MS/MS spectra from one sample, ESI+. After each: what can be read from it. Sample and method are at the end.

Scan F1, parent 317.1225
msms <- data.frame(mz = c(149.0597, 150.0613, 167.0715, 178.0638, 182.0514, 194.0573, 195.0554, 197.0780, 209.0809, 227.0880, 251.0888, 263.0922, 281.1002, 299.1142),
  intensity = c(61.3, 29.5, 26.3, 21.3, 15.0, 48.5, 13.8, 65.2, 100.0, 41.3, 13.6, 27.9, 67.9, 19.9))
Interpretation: Ion formula C14H21O8+; adduct and structure open. May be an in-source fragment. Estimated probability 0.98. Retention 2.3 min.

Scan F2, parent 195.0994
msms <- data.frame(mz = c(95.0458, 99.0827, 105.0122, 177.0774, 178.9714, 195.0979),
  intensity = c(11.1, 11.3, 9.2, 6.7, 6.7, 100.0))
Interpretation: No confident match or formula. Retention 2.5 min.

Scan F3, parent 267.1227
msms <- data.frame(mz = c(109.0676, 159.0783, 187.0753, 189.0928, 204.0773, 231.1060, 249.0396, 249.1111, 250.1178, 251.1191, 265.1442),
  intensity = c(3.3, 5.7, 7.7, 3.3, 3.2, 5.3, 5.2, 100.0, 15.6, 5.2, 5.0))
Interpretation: Likely formula C14H18O5 ([M+H]+, ion C14H19O5+). Estimated probability 0.92. Retention 2.9 min.

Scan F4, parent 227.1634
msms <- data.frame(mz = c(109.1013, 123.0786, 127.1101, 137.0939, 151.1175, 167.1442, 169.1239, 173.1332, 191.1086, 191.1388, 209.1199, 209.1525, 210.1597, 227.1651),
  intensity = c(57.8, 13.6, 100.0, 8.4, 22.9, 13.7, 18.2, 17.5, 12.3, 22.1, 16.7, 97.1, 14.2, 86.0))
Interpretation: Likely formula C13H22O3 ([M+H]+, ion C13H23O3+). Estimated probability 0.93. Retention 3.0 min.
Possible structures for C13H22O3 [M+H]+ (probability): 6,6-dimethyl-2,5,10-undecanetrione, CC(=O)CCCC(C)(C)C(=O)CCC(C)=O 0.24 | not listed 0.76

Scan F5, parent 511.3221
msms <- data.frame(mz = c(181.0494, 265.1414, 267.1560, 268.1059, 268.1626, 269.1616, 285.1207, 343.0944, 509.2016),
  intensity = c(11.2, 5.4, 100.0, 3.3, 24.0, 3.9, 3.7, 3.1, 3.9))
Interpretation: Ion formula C26H48NaO8+; adduct and structure open. Estimated probability 0.98. Retention 3.0 min.

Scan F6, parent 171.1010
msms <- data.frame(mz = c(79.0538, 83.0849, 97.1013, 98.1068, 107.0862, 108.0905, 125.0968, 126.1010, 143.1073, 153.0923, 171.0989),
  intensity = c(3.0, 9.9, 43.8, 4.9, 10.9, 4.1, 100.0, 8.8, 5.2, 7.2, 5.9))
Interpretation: Ion formula C9H15O3+; adduct and structure open. Estimated probability 0.98. Retention 3.1 min.

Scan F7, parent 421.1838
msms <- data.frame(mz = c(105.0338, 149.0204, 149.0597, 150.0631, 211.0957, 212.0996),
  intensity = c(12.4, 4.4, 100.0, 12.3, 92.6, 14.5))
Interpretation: Ion formula C22H29O8+; adduct and structure open. Estimated probability 1.00. Retention 3.3 min.

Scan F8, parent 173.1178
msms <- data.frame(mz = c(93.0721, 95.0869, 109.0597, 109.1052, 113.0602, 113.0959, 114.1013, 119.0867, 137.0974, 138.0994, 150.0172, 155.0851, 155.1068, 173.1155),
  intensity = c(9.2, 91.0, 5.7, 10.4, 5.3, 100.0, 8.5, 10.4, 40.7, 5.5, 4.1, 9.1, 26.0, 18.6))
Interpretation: Likely formula C9H16O3 ([M+H]+, ion C9H17O3+). Estimated probability 0.91. Retention 3.6 min.

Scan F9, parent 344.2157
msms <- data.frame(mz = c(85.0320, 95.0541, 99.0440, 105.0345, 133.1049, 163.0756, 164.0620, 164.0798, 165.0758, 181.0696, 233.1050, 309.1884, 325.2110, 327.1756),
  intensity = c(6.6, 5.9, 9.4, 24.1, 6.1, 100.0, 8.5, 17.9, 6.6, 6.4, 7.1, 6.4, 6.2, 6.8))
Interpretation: Not annotated. Retention 3.7 min.

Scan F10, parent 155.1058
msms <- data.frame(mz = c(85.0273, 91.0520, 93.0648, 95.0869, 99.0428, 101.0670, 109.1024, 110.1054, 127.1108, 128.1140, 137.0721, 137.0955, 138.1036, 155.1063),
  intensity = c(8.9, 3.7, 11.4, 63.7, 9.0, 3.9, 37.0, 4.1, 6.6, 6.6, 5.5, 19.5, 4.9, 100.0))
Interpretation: Likely formula C9H14O2 ([M+H]+, ion C9H15O2+). Estimated probability 0.92. Retention 3.7 min.
Possible structures for C9H14O2 [M+H]+ (probability): Octahydrocoumarin, trans-(-)-, O=C1CCC2CCCCC2O1 0.33 | 5-pent-1-enyloxolan-2-one, CCCC=CC1CCC(=O)O1 0.18 | 5-(3-methylbut-1-enyl)oxolan-2-one, CC(C)C=CC1CCC(=O)O1 0.05 | 5-(2,2-dimethylcyclopropyl)oxolan-2-one, CC1(C)CC1C1CCC(=O)O1 0.03 | not listed 0.41

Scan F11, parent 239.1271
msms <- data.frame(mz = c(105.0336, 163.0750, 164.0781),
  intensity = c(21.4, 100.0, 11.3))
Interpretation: Likely formula C13H18O4 ([M+H]+, ion C13H19O4+). Estimated probability 1.00. Retention 3.9 min.
Possible structures for C13H18O4 [M+H]+ (probability): 1-(2-hydroxypropoxy)propan-2-yl benzoate, CC(O)COCC(C)OC(=O)c1ccccc1 0.30 | 3-(3-hydroxypropoxy)propyl benzoate, O=C(OCCCOCCCO)c1ccccc1 0.12 | 2-(2-hydroxypropoxy)propyl benzoate, CC(O)COC(C)COC(=O)c1ccccc1 0.06 | 1-(1-hydroxypropan-2-yloxy)propan-2-yl benzoate, CC(CO)OCC(C)OC(=O)c1ccccc1 0.06 | 2-(1-hydroxypropan-2-yloxy)propyl benzoate, CC(CO)OC(C)COC(=O)c1ccccc1 0.03 | not listed 0.43

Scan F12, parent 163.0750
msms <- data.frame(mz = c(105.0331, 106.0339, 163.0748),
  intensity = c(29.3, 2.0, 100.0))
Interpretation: Ion formula C10H11O2+; adduct and structure open. Estimated probability 1.00. Retention 4.0 min.
Possible structures (probability): Allyl benzoate, C=CCOC(=O)c1ccccc1 as [M+H]+ 0.38 | Benzoylacetone, CC(=O)CC(=O)c1ccccc1 as [M+H]+ 0.11 | 3-hydroxypropyl benzoate, O=C(OCCCO)c1ccccc1 as [M+H-H2O]+ 0.06 | not listed 0.45

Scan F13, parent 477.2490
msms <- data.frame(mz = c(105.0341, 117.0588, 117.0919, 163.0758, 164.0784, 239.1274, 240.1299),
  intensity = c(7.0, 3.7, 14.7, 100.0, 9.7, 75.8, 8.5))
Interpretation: Ion formula C26H37O8+; adduct and structure open. Estimated probability 0.99. Retention 4.1 min.

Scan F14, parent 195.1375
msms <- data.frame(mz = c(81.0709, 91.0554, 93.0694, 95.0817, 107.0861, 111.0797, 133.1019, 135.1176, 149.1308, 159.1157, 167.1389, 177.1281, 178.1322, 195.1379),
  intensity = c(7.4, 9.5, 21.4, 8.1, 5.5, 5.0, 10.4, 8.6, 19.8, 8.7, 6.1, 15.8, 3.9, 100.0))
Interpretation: Ion formula C12H19O2+; adduct and structure open. Estimated probability 1.00. Retention 4.2 min.

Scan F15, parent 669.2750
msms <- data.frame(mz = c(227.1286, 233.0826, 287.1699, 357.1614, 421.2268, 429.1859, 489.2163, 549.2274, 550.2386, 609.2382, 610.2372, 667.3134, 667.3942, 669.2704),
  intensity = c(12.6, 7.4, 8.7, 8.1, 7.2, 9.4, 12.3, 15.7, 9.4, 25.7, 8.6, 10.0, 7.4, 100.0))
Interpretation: Ion C36H40F3N2O7+; neutral C36H39F3N2O7, RDBE 17; structure open. Retention 4.9 min.

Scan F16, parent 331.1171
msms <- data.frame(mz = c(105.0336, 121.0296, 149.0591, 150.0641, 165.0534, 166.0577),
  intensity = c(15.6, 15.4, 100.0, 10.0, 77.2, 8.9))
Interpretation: Likely formula C18H18O6 ([M+H]+, ion C18H19O6+). Likely class: Benzene and substituted derivatives. Estimated probability 0.95. Retention 5.6 min.
Possible structures for C18H18O6 [M+H]+ (probability): O=C(OCCOCCOC(=O)c1ccc(O)cc1)c1ccccc1 (in silico) 0.15 | O=C(OCCOCCOC(=O)c1ccccc1O)c1ccccc1 (in silico) 0.03 | not listed 0.82

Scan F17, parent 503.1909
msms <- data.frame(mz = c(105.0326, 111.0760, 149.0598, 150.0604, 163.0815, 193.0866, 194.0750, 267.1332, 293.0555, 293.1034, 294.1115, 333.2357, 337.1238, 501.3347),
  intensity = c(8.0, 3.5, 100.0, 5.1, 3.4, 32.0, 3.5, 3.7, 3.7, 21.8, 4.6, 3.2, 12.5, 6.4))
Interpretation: Likely formula C26H30O10 ([M+H]+, ion C26H31O10+). Estimated probability 0.94. Retention 5.6 min.
Possible structures for C26H30O10 [M+H]+ (probability): O=C(CCC(=O)OCCOCCOC(=O)c1ccccc1)OCCOCCOC(=O)c1ccccc1 (in silico) 0.22 | not listed 0.78

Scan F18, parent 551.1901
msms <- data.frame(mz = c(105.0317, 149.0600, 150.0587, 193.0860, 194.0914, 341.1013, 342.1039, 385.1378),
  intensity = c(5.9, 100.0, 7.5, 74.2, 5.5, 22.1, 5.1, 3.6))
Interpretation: Likely formula C30H30O10 ([M+H]+, ion C30H31O10+). Likely class: Benzene and substituted derivatives. Estimated probability 0.98. Retention 6.0 min.
Possible structures for C30H30O10 [M+H]+ (probability): O=C(OCCOCCOC(=O)c1ccccc1C(=O)OCCOCCOC(=O)c1ccccc1)c1ccccc1 (in silico) 0.22 | not listed 0.78

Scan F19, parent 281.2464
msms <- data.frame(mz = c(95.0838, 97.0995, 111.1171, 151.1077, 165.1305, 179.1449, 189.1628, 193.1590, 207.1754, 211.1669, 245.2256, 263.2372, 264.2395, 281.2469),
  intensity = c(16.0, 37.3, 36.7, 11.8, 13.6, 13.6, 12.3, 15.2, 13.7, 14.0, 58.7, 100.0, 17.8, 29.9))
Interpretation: Ion formula C18H33O2+; adduct and structure open. Estimated probability 1.00. Retention 6.2 min.

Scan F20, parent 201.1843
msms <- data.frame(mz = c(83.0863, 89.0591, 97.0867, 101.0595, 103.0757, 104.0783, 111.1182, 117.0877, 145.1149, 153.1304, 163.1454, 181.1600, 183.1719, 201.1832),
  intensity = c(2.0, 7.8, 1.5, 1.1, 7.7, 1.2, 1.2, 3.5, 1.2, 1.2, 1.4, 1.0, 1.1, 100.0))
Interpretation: Ion formula C12H25O2+; adduct and structure open. Estimated probability 0.98. Retention 6.3 min.
Possible structures for C12H24O2 [M+H]+ (probability): Dodecanoic acid, CCCCCCCCCCCC(=O)O 0.24 | Decyl acetate, CCCCCCCCCCOC(C)=O 0.19 | Methyl undecanoate, CCCCCCCCCCC(=O)OC 0.13 | not listed 0.44

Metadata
Source: Homo sapiens
Acquired on: maXis
Preparation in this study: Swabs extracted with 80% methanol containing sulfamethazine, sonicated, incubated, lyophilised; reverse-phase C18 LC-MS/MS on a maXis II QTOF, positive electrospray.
Clinical group: deceased
Treatment: decomposition of donor body outdoors
Method: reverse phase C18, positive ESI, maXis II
Extract: 80% methanol
Material: skin swab
Title: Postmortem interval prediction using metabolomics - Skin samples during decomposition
